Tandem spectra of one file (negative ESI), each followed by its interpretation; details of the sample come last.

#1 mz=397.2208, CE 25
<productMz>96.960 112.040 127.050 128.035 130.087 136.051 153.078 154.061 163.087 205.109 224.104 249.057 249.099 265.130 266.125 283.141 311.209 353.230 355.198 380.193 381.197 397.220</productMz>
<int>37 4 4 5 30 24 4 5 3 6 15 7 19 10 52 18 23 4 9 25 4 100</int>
<ann>"" "C5H6NO2-" "C5H7N2O2-" "C5H6NO3-" "C6H12NO2-" "C6H6N3O-" "C6H9N4O-" "C6H8N3O2-" "C9H11N2O-" "" "C10H14N3O3-" "" "C11H13N4O3-" "C12H17N4O3-" "C11H16N5O3-" "C12H19N4O4-" "C15H27N4O3-" "C16H29N6O3-" "C16H27N4O5-" "C17H26N5O5-" "" "C17H29N6O5- (precursor)"</ann>
-> The ion is C17H29N6O5-. (p = 0.99).

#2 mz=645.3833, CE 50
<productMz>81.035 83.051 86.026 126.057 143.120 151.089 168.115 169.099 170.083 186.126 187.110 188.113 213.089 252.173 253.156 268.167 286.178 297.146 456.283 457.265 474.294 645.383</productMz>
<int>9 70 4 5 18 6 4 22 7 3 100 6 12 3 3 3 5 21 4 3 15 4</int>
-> No annotation.

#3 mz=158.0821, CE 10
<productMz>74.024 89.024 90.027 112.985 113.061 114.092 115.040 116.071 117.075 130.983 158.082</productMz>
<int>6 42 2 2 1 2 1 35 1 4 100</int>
<ann>"C2H4NO2-" "C3H5O3-" "" "" "" "C6H12NO-" "" "C5H10NO2-" "" "" "C7H12NO3- (precursor)"</ann>
-> Likely formula C7H13NO3 ([M-H]-, ion C7H12NO3-). (p = 0.81).

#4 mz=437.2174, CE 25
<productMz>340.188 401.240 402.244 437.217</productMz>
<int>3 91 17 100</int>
<ann>"" "C18H33N4O6-" "" "C18H34ClN4O6- (precursor)"</ann>
-> The ion is C18H34ClN4O6-. Another ion of the same compound would help confirm this. (p = 0.94).

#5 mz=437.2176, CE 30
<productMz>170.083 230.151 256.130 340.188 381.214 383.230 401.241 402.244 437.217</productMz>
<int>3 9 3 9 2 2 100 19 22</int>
<ann>"" "C10H20N3O3-" "" "" "" "" "C18H33N4O6-" "" "C18H34ClN4O6- (precursor)"</ann>
-> The ion is C18H34ClN4O6-. Another ion of the same compound would help confirm this. (p = 0.92).

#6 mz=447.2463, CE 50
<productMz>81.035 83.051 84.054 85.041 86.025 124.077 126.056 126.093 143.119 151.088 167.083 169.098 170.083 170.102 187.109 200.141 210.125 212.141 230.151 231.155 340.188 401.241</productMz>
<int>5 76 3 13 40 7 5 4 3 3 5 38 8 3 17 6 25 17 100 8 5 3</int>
<ann>"C5H5O-" "C5H7O-" "" "C3H5N2O-" "C3H4NO2-" "C7H10NO-" "C6H8NO2-" "" "" "" "C8H11N2O2-" "C8H13N2O2-" "C8H12NO3-" "" "C8H15N2O3-" "C9H18N3O2-" "C10H16N3O2-" "C10H18N3O2-" "C10H20N3O3-" "" "C16H26N3O5-" ""</ann>
-> The ion is C19H35N4O8-. Another ion of the same compound would help confirm this. (p = 0.96).

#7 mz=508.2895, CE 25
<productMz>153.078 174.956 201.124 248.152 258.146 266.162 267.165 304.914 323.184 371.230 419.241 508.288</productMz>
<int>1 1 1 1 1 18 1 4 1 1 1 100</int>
<ann>"" "" "" "C12H18N5O-" "C11H20N3O4-" "C12H20N5O2-" "" "" "C14H23N6O3-" "" "" "C23H38N7O6- (precursor)"</ann>
-> Likely formula C23H39N7O6 ([M-H]-, ion C23H38N7O6-). Class: Polypeptides. (p = 0.97).
Ranked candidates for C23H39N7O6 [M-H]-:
CC(C)CC(NC(=O)CNC(=O)C(CC(C)C)NC(=O)C(N)Cc1cnc[nH]1)C(=O)NC(C)C(=O)O, p=0.17
something else, p=0.83

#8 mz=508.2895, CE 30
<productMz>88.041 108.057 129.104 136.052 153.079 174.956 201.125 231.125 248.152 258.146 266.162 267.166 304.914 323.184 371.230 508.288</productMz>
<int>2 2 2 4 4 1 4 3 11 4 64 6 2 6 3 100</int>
<ann>"" "" "" "C6H6N3O-" "C6H9N4O-" "" "C9H17N2O3-" "C12H15N4O-" "C12H18N5O-" "" "C12H20N5O2-" "" "" "C14H23N6O3-" "C17H31N4O5-" "C23H38N7O6- (precursor)"</ann>
-> Likely formula C23H39N7O6 ([M-H]-, ion C23H38N7O6-). Class: Polypeptides. (p = 0.98).
Ranked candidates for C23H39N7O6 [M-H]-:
CC(C)CC(NC(=O)CNC(=O)C(CC(C)C)NC(=O)C(N)Cc1cnc[nH]1)C(=O)NC(C)C(=O)O, p=0.17
something else, p=0.83

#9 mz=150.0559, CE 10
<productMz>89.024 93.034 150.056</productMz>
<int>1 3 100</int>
<ann>"" "C6H5O-" "C8H8NO2- (precursor)"</ann>
-> Likely formula C8H9NO2 ([M-H]-, ion C8H8NO2-). (p = 0.98).

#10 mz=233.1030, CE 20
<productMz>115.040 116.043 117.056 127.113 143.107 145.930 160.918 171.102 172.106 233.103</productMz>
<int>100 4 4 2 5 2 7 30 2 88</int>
<ann>"C5H7O3-" "" "" "" "C8H15O2-" "" "" "C9H15O3-" "" "C10H17O6- (precursor)"</ann>
-> Likely formula C10H18O6 ([M-H]-, ion C10H17O6-). (p = 0.96).
Ranked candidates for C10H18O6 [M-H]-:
2,3-dihydroxy-2,3-di(propan-2-yl)butanedioic acid, CC(C)C(O)(C(=O)O)C(O)(C(=O)O)C(C)C, p=0.43
2,3-dihydroxy-2,3-dipropylbutanedioic acid, CCCC(O)(C(=O)O)C(O)(CCC)C(=O)O, p=0.08
something else, p=0.49

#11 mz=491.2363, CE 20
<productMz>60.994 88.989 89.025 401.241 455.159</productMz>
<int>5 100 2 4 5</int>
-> No confident match or formula.

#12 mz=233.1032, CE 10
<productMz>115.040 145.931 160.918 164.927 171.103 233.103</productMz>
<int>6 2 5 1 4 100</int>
<ann>"C5H7O3-" "" "" "" "C9H15O3-" "C10H17O6- (precursor)"</ann>
-> Likely formula C10H18O6 ([M-H]-, ion C10H17O6-). (p = 0.96).
Ranked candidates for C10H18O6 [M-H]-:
2,3-dihydroxy-2,3-di(propan-2-yl)butanedioic acid, CC(C)C(O)(C(=O)O)C(O)(C(=O)O)C(C)C, p=0.43
2,3-dihydroxy-2,3-dipropylbutanedioic acid, CCCC(O)(C(=O)O)C(O)(CCC)C(=O)O, p=0.08
something else, p=0.49

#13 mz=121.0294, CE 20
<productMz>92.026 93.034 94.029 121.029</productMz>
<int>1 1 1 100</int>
<ann>"C6H4O-•" "C6H5O-" "" "C7H5O2- (precursor)"</ann>
-> The ion is C7H5O2-. (p = 1.00).

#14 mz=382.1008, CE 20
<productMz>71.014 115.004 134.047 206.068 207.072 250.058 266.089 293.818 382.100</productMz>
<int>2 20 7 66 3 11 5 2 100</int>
<ann>"" "C4H3O4- from *C(CC(=O)O)C(=O)O" "C5H4N5- deprotonated adenine" "C8H8N5O2-" "" "C9H8N5O4- from *n1cnc2c(NC(CC(=O)O)C(=O)O)ncnc21" "C10H12N5O4- from *Nc1ncnc2c1ncn2C1OC(CO)C(O)C1O" "" "C14H16N5O8- (precursor)"</ann>
-> S-N6-succinyladenosine, C14H17N5O8, [M-H]-, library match (level 2). SMILES O=C(O)CC(Nc1ncnc2c1ncn2C1OC(CO)C(O)C1O)C(=O)O. Class: Nucleosides, nucleotides, and analogues / Purine nucleosides. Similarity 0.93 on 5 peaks.

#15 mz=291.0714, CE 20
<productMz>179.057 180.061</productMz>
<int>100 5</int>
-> No annotation.

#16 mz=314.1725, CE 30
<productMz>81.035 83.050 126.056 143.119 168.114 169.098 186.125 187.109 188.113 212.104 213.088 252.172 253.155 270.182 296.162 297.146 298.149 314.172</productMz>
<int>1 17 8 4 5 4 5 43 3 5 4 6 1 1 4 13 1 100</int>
<ann>"" "C5H7O-" "C6H8NO2-" "C7H15N2O-" "C8H14N3O-" "C8H13N2O2-" "C8H16N3O2-" "C8H15N2O3-" "" "C9H14N3O3-" "C9H13N2O4-" "C13H22N3O2-" "" "" "C14H22N3O4-" "C14H21N2O5-" "" "C14H24N3O5- (precursor)"</ann>
-> The ion is C14H24N3O5-. (p = 1.00).

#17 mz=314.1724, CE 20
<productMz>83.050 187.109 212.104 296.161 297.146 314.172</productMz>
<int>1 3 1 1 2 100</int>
<ann>"C5H7O-" "C8H15N2O3-" "C9H14N3O3-" "C14H22N3O4-" "C14H21N2O5-" "C14H24N3O5- (precursor)"</ann>
-> The ion is C14H24N3O5-. (p = 0.99).

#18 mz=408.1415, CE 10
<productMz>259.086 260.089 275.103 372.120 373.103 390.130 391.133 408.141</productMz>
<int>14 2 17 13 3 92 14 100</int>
<ann>"" "" "C14H15N2O4-" "C18H18N3O6-" "" "C18H20N3O7-" "" "C18H22N3O8- (precursor)"</ann>
-> Likely formula C18H23N3O8 ([M-H]-, ion C18H22N3O8-). (p = 0.98).
Ranked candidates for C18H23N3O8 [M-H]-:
Asp-Glu-Phe, NC(CC(=O)O)C(=O)NC(CCC(=O)O)C(=O)NC(Cc1ccccc1)C(=O)O, p=0.35
Asp-Phe-Glu, NC(CC(=O)O)C(=O)NC(Cc1ccccc1)C(=O)NC(CCC(=O)O)C(=O)O, p=0.06
something else, p=0.59

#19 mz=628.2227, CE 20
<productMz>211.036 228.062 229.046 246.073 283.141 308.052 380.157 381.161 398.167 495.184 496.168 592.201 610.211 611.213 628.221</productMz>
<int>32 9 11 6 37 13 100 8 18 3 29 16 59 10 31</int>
<ann>"C8H7N2O5-" "C8H10N3O5-" "C8H9N2O6-" "C8H12N3O6-" "C12H19N4O4-" "" "C16H22N5O6-" "" "" "" "C20H26N5O10-" "C24H30N7O11-" "C24H32N7O12-" "" "C24H34N7O13- (precursor)"</ann>
-> Likely formula C24H35N7O13 ([M-H]-, ion C24H34N7O13-). (p = 0.98).

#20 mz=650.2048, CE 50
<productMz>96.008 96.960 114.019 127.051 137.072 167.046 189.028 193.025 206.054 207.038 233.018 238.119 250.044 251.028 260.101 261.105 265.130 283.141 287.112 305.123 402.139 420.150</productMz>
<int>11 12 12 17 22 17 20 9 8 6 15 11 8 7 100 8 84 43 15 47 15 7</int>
<ann>"C4H2NO2-" "" "C4H4NO3-" "C5H7N2O2-" "C7H9N2O-" "C7H7N2O3-" "C7H6N2NaO3-" "" "C7H9N3NaO3-" "C7H8N2NaO4-" "C8H6N2NaO5-" "C11H16N3O3-" "C8H9N3NaO5-" "C8H8N2NaO6-" "C11H15N3NaO3-" "" "C12H17N4O3-" "C12H19N4O4-" "" "" "" ""</ann>
-> Likely formula C24H35N7O13 ([M+Na-2H]-, ion C24H33N7NaO13-). Another ion of the same compound would help confirm this. (p = 0.91).

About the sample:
Study organism: Homo sapiens
Study: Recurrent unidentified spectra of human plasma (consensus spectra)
